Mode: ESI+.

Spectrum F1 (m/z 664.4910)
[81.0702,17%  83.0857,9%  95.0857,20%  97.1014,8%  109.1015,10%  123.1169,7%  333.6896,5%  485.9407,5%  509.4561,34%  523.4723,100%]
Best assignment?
phosphatidylethanolamine; PE 30:0; C35H70NO8P; [M+H]+. Elutes at 7.0 min.
Peaks:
523.4723 = C33H63O4+
509.4561 = C32H61O4+
123.1169 = C9H15+
109.1015 = C8H13+
97.1014 = C7H13+
95.0857 = C7H11+
83.0857 = C6H11+
81.0702 = C6H9+

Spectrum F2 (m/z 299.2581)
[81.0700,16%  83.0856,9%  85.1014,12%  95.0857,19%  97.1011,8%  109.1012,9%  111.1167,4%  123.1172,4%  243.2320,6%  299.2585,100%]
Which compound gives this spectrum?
Composition C18H35O3+; not identified further. Possibly formed in the source. (p = 1.00). Elutes at 6.6 min.
Peaks:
299.2585 = C18H35O3+ precursor
243.2320 = C15H31O2+ (C3H4O lost)
123.1172 = C9H15+
111.1167 = C8H15+
109.1012 = C8H13+
97.1011 = C7H13+
95.0857 = C7H11+
85.1014 = C6H13+
83.0856 = C6H11+
81.0700 = C6H9+

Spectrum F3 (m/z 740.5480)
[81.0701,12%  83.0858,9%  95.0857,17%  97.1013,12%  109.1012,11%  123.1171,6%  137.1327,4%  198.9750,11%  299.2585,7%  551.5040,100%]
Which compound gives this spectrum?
phosphatidylglycerol (or its isomer BMP); PG 32:0; C38H75O10P; [M+NH4]+. Sum composition; the individual chains are not resolved. Elutes at 6.5 min.
Peaks:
551.5040 = C35H67O4+
299.2585 = C18H35O3+
137.1327 = C10H17+
123.1171 = C9H15+
109.1012 = C8H13+
97.1013 = C7H13+
95.0857 = C7H11+
83.0858 = C6H11+
81.0701 = C6H9+

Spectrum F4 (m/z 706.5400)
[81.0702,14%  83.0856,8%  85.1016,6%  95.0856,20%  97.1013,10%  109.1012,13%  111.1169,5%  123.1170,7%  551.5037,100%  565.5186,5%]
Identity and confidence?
Composition C38H77NO8P+; not identified further. Likely class: Glycerophospholipids. (p = 1.00). Elutes at 6.8 min.
Peaks:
565.5186 = C36H69O4+
551.5037 = C35H67O4+
123.1170 = C9H15+
111.1169 = C8H15+
109.1012 = C8H13+
97.1013 = C7H13+
95.0856 = C7H11+
85.1016 = C6H13+
83.0856 = C6H11+
81.0702 = C6H9+

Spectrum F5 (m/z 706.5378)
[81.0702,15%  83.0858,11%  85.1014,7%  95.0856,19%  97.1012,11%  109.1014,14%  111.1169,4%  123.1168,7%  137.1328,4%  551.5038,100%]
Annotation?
Composition C38H77NO8P+; not identified further. Likely class: Glycerophospholipids. (p = 1.00). Elutes at 6.5 min.
Peaks:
551.5038 = C35H67O4+
123.1168 = C9H15+
111.1169 = C8H15+
109.1014 = C8H13+
97.1012 = C7H13+
95.0856 = C7H11+
85.1014 = C6H13+
83.0858 = C6H11+
81.0702 = C6H9+

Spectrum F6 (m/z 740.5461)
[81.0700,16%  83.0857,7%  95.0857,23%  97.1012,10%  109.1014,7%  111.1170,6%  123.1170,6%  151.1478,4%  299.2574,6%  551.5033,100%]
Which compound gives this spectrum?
[M+NH4]+ of PG 32:0, C38H75O10P (rule-based lipid annotation). Elutes at 6.5 min.
Peaks:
551.5033 = C35H67O4+
299.2574 = C18H35O3+
123.1170 = C9H15+
111.1170 = C8H15+
109.1014 = C8H13+
97.1012 = C7H13+
95.0857 = C7H11+
83.0857 = C6H11+
81.0700 = C6H9+

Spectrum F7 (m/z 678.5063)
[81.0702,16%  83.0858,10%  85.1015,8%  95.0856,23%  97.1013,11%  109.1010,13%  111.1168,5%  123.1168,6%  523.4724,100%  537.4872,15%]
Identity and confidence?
Composition C36H73NO8P+; not identified further. Likely class: Glycerophospholipids. (p = 0.99). Elutes at 6.6 min.
Peaks:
537.4872 = C34H65O4+
523.4724 = C33H63O4+
123.1168 = C9H15+
111.1168 = C8H15+
109.1010 = C8H13+
97.1013 = C7H13+
95.0856 = C7H11+
85.1015 = C6H13+
83.0858 = C6H11+
81.0702 = C6H9+

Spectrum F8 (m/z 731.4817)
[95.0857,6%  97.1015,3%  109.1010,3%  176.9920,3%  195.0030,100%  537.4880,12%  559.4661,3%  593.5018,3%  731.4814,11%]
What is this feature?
Ion C37H73NaO10P+, likely [M+Na]+ of C37H73O10P; structure open. Likely class: Glycerophospholipids. (p = 0.97). Elutes at 7.0 min.
Peaks:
731.4814 = C37H73NaO10P+ precursor
195.0030 = C3H9NaO6P+
95.0857 = C7H11+

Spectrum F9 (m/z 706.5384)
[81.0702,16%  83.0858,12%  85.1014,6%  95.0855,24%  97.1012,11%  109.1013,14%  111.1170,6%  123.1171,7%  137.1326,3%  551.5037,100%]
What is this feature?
Composition C38H77NO8P+; not identified further. Likely class: Glycerophospholipids. (p = 1.00). Elutes at 6.4 min.
Peaks:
551.5037 = C35H67O4+
123.1171 = C9H15+
111.1170 = C8H15+
109.1013 = C8H13+
97.1012 = C7H13+
95.0855 = C7H11+
85.1014 = C6H13+
83.0858 = C6H11+
81.0702 = C6H9+

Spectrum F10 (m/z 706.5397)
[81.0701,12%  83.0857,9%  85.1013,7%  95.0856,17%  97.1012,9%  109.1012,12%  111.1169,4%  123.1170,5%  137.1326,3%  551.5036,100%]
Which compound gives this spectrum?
Composition C38H77NO8P+; not identified further. Likely class: Glycerophospholipids. (p = 1.00). Elutes at 7.0 min.
Peaks:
551.5036 = C35H67O4+
123.1170 = C9H15+
109.1012 = C8H13+
97.1012 = C7H13+
95.0856 = C7H11+
85.1013 = C6H13+
83.0857 = C6H11+
81.0701 = C6H9+

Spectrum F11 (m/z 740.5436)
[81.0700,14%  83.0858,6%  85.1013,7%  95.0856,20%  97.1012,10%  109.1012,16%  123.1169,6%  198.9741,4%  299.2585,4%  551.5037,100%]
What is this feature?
[M+NH4]+ of PG 32:0, C38H75O10P (rule-based lipid annotation). Sum composition; the individual chains are not resolved. Elutes at 6.5 min.
Peaks:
551.5037 = C35H67O4+
299.2585 = C18H35O3+
123.1169 = C9H15+
109.1012 = C8H13+
97.1012 = C7H13+
95.0856 = C7H11+
85.1013 = C6H13+
83.0858 = C6H11+
81.0700 = C6H9+

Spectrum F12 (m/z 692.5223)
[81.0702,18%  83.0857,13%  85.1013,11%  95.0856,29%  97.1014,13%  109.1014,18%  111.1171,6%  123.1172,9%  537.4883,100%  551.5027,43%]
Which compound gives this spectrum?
phosphatidylethanolamine; PE 32:0; C37H74NO8P; [M+H]+. Sum composition; the individual chains are not resolved. Elutes at 6.4 min.
Peaks:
551.5027 = C35H67O4+
537.4883 = C34H65O4+
123.1172 = C9H15+
111.1171 = C8H15+
109.1014 = C8H13+
97.1014 = C7H13+
95.0856 = C7H11+
85.1013 = C6H13+
83.0857 = C6H11+
81.0702 = C6H9+

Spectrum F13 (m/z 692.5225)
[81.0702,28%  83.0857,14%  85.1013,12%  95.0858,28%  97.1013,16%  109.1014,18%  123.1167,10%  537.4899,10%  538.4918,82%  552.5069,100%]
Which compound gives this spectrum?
Composition C37H75NO8P+; not identified further. Likely class: Glycerophospholipids. (p = 0.96). Elutes at 6.5 min.
Peaks:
537.4899 = C34H65O4+
123.1167 = C9H15+
109.1014 = C8H13+
97.1013 = C7H13+
95.0858 = C7H11+
85.1013 = C6H13+
83.0857 = C6H11+
81.0702 = C6H9+

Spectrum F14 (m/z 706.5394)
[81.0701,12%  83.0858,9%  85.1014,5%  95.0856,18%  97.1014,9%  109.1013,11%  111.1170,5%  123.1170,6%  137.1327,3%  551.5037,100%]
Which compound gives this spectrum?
Composition C38H77NO8P+; not identified further. Likely class: Glycerophospholipids. (p = 1.00). Elutes at 6.8 min.
Peaks:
551.5037 = C35H67O4+
123.1170 = C9H15+
111.1170 = C8H15+
109.1013 = C8H13+
97.1014 = C7H13+
95.0856 = C7H11+
85.1014 = C6H13+
83.0858 = C6H11+
81.0701 = C6H9+

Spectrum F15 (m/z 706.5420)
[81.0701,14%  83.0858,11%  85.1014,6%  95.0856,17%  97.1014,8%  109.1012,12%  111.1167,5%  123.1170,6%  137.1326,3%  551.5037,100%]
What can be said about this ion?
Composition C38H77NO8P+; not identified further. Likely class: Glycerophospholipids. (p = 1.00). Elutes at 6.8 min.
Peaks:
551.5037 = C35H67O4+
123.1170 = C9H15+
111.1167 = C8H15+
109.1012 = C8H13+
97.1014 = C7H13+
95.0856 = C7H11+
85.1014 = C6H13+
83.0858 = C6H11+
81.0701 = C6H9+

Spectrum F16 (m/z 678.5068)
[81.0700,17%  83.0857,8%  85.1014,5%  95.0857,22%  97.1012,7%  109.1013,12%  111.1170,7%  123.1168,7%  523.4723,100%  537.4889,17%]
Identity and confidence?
Composition C36H73NO8P+; not identified further. Likely class: Glycerophospholipids. (p = 0.99). Elutes at 6.9 min.
Peaks:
537.4889 = C34H65O4+
523.4723 = C33H63O4+
123.1168 = C9H15+
111.1170 = C8H15+
109.1013 = C8H13+
97.1012 = C7H13+
95.0857 = C7H11+
85.1014 = C6H13+
83.0857 = C6H11+
81.0700 = C6H9+

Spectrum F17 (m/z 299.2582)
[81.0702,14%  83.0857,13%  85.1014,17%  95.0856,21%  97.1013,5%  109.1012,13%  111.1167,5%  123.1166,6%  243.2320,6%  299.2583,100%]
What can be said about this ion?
Composition C18H35O3+; not identified further. Possibly formed in the source. (p = 1.00). Elutes at 6.4 min.
Peaks:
299.2583 = C18H35O3+ precursor
243.2320 = C15H31O2+ (C3H4O lost)
123.1166 = C9H15+
111.1167 = C8H15+
109.1012 = C8H13+
97.1013 = C7H13+
95.0856 = C7H11+
85.1014 = C6H13+
83.0857 = C6H11+
81.0702 = C6H9+

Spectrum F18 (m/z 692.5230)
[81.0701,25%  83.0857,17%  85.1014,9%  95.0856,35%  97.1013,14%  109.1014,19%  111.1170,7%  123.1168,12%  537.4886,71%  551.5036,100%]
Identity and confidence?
PE 32:0, C37H74NO8P, [M+H]+; phosphatidylethanolamine by its class-specific fragments. Elutes at 7.0 min.
Peaks:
551.5036 = C35H67O4+
537.4886 = C34H65O4+
123.1168 = C9H15+
111.1170 = C8H15+
109.1014 = C8H13+
97.1013 = C7H13+
95.0856 = C7H11+
85.1014 = C6H13+
83.0857 = C6H11+
81.0701 = C6H9+

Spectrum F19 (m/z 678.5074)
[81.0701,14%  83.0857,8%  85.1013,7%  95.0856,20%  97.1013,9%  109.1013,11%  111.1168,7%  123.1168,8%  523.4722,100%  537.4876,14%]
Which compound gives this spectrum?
Composition C36H73NO8P+; not identified further. Likely class: Glycerophospholipids. (p = 0.99). Elutes at 6.4 min.
Peaks:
537.4876 = C34H65O4+
523.4722 = C33H63O4+
123.1168 = C9H15+
111.1168 = C8H15+
109.1013 = C8H13+
97.1013 = C7H13+
95.0856 = C7H11+
85.1013 = C6H13+
83.0857 = C6H11+
81.0701 = C6H9+

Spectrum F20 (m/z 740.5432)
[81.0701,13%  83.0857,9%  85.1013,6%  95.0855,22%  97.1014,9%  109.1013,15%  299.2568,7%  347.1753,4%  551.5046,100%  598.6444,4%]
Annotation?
Fragments are those of a phosphatidylglycerol (or its isomer BMP). Mass fits PG 32:0, C38H75O10P, as [M+NH4]+. Only the total of carbons and double bonds is known. Elutes at 6.4 min.
Peaks:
551.5046 = C35H67O4+
299.2568 = C18H35O3+
109.1013 = C8H13+
97.1014 = C7H13+
95.0855 = C7H11+
85.1013 = C6H13+
83.0857 = C6H11+
81.0701 = C6H9+

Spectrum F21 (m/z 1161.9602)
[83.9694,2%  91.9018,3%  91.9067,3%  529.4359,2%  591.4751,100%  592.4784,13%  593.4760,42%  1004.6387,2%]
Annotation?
Not annotated. Elutes at 7.0 min.

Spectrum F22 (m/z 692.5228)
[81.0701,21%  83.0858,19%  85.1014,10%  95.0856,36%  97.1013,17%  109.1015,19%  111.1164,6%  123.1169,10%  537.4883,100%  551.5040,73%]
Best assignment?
phosphatidylethanolamine; PE 32:0; C37H74NO8P; [M+H]+. Elutes at 6.6 min.
Peaks:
551.5040 = C35H67O4+
537.4883 = C34H65O4+
123.1169 = C9H15+
111.1164 = C8H15+
109.1015 = C8H13+
97.1013 = C7H13+
95.0856 = C7H11+
85.1014 = C6H13+
83.0858 = C6H11+
81.0701 = C6H9+

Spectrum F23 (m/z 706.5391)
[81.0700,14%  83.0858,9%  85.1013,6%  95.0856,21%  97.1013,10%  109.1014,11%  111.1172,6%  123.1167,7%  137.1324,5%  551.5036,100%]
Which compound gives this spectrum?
Composition C38H77NO8P+; not identified further. Likely class: Glycerophospholipids. (p = 1.00). Elutes at 6.9 min.
Peaks:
551.5036 = C35H67O4+
137.1324 = C10H17+
123.1167 = C9H15+
111.1172 = C8H15+
109.1014 = C8H13+
97.1013 = C7H13+
95.0856 = C7H11+
85.1013 = C6H13+
83.0858 = C6H11+
81.0700 = C6H9+

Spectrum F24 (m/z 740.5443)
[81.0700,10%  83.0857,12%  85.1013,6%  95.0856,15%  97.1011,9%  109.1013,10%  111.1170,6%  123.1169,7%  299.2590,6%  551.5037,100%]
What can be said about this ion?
phosphatidylglycerol (or its isomer BMP); PG 32:0; C38H75O10P; [M+NH4]+. Only the total of carbons and double bonds is known. Elutes at 6.6 min.
Peaks:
551.5037 = C35H67O4+
299.2590 = C18H35O3+
123.1169 = C9H15+
111.1170 = C8H15+
109.1013 = C8H13+
97.1011 = C7H13+
95.0856 = C7H11+
85.1013 = C6H13+
83.0857 = C6H11+
81.0700 = C6H9+

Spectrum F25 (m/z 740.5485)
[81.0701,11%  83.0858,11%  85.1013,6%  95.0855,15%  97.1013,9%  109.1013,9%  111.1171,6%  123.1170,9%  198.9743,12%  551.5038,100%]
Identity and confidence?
PG 32:0, C38H75O10P, [M+NH4]+; phosphatidylglycerol (or its isomer BMP) by its class-specific fragments. Only the total of carbons and double bonds is known. Elutes at 7.0 min.
Peaks:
551.5038 = C35H67O4+
123.1170 = C9H15+
111.1171 = C8H15+
109.1013 = C8H13+
97.1013 = C7H13+
95.0855 = C7H11+
85.1013 = C6H13+
83.0858 = C6H11+
81.0701 = C6H9+

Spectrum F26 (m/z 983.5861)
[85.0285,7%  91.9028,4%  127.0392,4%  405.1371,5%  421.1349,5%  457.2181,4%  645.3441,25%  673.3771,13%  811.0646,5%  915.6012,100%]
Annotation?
No annotation. Elutes at 6.9 min.

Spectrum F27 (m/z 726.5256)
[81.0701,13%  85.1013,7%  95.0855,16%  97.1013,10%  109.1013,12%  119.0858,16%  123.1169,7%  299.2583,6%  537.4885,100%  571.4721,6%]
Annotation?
[M+NH4]+ of PG 31:0, C37H73O10P (rule-based lipid annotation). Elutes at 6.6 min.
Peaks:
537.4885 = C34H65O4+
299.2583 = C18H35O3+
123.1169 = C9H15+
119.0858 = C9H11+
109.1013 = C8H13+
97.1013 = C7H13+
95.0855 = C7H11+
85.1013 = C6H13+
81.0701 = C6H9+

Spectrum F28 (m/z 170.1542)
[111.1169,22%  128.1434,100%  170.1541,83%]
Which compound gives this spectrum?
Ion C10H20NO+, likely [M+H]+ of C10H19NO; structure open. (p = 0.92). Elutes at 6.5 min.
Peaks:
170.1541 = C10H20NO+ precursor
128.1434 = C8H18N+ (C2H2O lost)
111.1169 = C8H15+ (C2H5NO lost)

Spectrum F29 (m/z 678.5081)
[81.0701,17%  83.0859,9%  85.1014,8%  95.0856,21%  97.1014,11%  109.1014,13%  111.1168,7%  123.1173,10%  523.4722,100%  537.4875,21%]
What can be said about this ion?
Composition C36H73NO8P+; not identified further. Likely class: Glycerophospholipids. (p = 0.99). Elutes at 6.7 min.
Peaks:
537.4875 = C34H65O4+
523.4722 = C33H63O4+
123.1173 = C9H15+
111.1168 = C8H15+
109.1014 = C8H13+
97.1014 = C7H13+
95.0856 = C7H11+
85.1014 = C6H13+
83.0859 = C6H11+
81.0701 = C6H9+

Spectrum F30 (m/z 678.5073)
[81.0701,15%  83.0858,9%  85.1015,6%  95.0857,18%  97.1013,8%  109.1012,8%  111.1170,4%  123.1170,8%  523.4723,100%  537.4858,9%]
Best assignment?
Composition C36H73NO8P+; not identified further. Likely class: Glycerophospholipids. (p = 0.99). Elutes at 6.8 min.
Peaks:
537.4858 = C34H65O4+
523.4723 = C33H63O4+
123.1170 = C9H15+
109.1012 = C8H13+
97.1013 = C7H13+
95.0857 = C7H11+
85.1015 = C6H13+
83.0858 = C6H11+
81.0701 = C6H9+

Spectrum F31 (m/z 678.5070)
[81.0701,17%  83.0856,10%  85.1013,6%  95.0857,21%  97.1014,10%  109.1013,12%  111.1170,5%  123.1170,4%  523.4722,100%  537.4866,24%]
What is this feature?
Composition C36H73NO8P+; not identified further. Likely class: Glycerophospholipids. (p = 0.99). Elutes at 7.0 min.
Peaks:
537.4866 = C34H65O4+
523.4722 = C33H63O4+
123.1170 = C9H15+
111.1170 = C8H15+
109.1013 = C8H13+
97.1014 = C7H13+
95.0857 = C7H11+
85.1013 = C6H13+
83.0856 = C6H11+
81.0701 = C6H9+

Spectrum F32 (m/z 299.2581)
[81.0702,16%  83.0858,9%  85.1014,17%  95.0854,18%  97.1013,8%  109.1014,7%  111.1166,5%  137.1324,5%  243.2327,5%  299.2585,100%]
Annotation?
Composition C18H35O3+; not identified further. (p = 1.00). Elutes at 6.9 min.
Peaks:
299.2585 = C18H35O3+ precursor
243.2327 = C15H31O2+ (C3H4O lost)
137.1324 = C10H17+
111.1166 = C8H15+
109.1014 = C8H13+
97.1013 = C7H13+
95.0854 = C7H11+
85.1014 = C6H13+
83.0858 = C6H11+
81.0702 = C6H9+

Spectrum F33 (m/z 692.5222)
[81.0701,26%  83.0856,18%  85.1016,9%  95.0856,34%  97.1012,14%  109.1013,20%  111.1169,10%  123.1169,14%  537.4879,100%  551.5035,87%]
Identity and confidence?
Level 3: PE 32:0 | C37H74NO8P | [M+H]+. Only the total of carbons and double bonds is known. Elutes at 6.7 min.
Peaks:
551.5035 = C35H67O4+
537.4879 = C34H65O4+
123.1169 = C9H15+
111.1169 = C8H15+
109.1013 = C8H13+
97.1012 = C7H13+
95.0856 = C7H11+
85.1016 = C6H13+
83.0856 = C6H11+
81.0701 = C6H9+

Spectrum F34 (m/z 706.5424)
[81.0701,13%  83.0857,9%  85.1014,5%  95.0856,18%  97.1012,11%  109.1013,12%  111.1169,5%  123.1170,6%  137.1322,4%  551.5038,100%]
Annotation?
Composition C38H77NO8P+; not identified further. Likely class: Glycerophospholipids. (p = 1.00). Elutes at 6.9 min.
Peaks:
551.5038 = C35H67O4+
137.1322 = C10H17+
123.1170 = C9H15+
111.1169 = C8H15+
109.1013 = C8H13+
97.1012 = C7H13+
95.0856 = C7H11+
85.1014 = C6H13+
83.0857 = C6H11+
81.0701 = C6H9+

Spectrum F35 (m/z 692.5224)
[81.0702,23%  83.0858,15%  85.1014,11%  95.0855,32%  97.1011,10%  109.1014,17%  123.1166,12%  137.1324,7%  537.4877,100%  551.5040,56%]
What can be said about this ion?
Level 3: PE 32:0 | C37H74NO8P | [M+H]+. Only the total of carbons and double bonds is known. Elutes at 6.8 min.
Peaks:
551.5040 = C35H67O4+
537.4877 = C34H65O4+
137.1324 = C10H17+
123.1166 = C9H15+
109.1014 = C8H13+
97.1011 = C7H13+
95.0855 = C7H11+
85.1014 = C6H13+
83.0858 = C6H11+
81.0702 = C6H9+

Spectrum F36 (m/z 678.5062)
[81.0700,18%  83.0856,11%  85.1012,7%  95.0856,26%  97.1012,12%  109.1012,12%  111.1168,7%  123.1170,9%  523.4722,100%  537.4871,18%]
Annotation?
Composition C36H73NO8P+; not identified further. Likely class: Glycerophospholipids. (p = 0.99). Elutes at 6.5 min.
Peaks:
537.4871 = C34H65O4+
523.4722 = C33H63O4+
123.1170 = C9H15+
111.1168 = C8H15+
109.1012 = C8H13+
97.1012 = C7H13+
95.0856 = C7H11+
85.1012 = C6H13+
83.0856 = C6H11+
81.0700 = C6H9+

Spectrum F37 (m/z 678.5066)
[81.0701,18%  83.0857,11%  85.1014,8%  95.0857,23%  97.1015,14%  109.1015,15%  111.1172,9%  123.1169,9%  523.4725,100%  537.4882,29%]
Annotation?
Composition C36H73NO8P+; not identified further. Likely class: Glycerophospholipids. (p = 0.99). Elutes at 6.6 min.
Peaks:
537.4882 = C34H65O4+
523.4725 = C33H63O4+
123.1169 = C9H15+
111.1172 = C8H15+
109.1015 = C8H13+
97.1015 = C7H13+
95.0857 = C7H11+
85.1014 = C6H13+
83.0857 = C6H11+
81.0701 = C6H9+

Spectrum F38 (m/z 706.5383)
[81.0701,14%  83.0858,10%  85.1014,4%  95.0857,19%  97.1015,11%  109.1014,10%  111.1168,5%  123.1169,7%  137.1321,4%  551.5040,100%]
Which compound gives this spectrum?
Composition C38H77NO8P+; not identified further. Likely class: Glycerophospholipids. (p = 1.00). Elutes at 6.6 min.
Peaks:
551.5040 = C35H67O4+
123.1169 = C9H15+
111.1168 = C8H15+
109.1014 = C8H13+
97.1015 = C7H13+
95.0857 = C7H11+
83.0858 = C6H11+
81.0701 = C6H9+

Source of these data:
Species: Bacillus subtilis
Acquired on: Q Exactive
Title: Bacillus-Fungus interaction IV
